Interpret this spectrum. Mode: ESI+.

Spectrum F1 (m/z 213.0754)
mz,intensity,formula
83.0123,100,C4H3O2+
125.0590,75,C7H9O2+ loss of C3H4O3
97.0641,39,C6H9O+
153.0546,27,C8H9O3+ loss of C2H4O2
135.0430,17,C8H7O2+ loss of C2H6O3
167.0686,12,C9H11O3+ loss of CH2O2
93.0699,10,C7H9+
139.0749,10,C8H11O2+ loss of C2H2O3
91.0526,10,
105.0428,10,
139.0381,10,C7H7O3+ loss of C3H6O2
121.0640,9,C8H9O+ loss of C2H4O4
111.0814,8,
195.0645,8,C10H11O4+ loss of H2O
Result: Ion C10H13O5+, likely [M+H]+ of C10H12O5; structure open. Estimated probability 0.91. tR 148 s.

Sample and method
Source: Paraphoma fimeti
Acquired on: impact HD
Preparation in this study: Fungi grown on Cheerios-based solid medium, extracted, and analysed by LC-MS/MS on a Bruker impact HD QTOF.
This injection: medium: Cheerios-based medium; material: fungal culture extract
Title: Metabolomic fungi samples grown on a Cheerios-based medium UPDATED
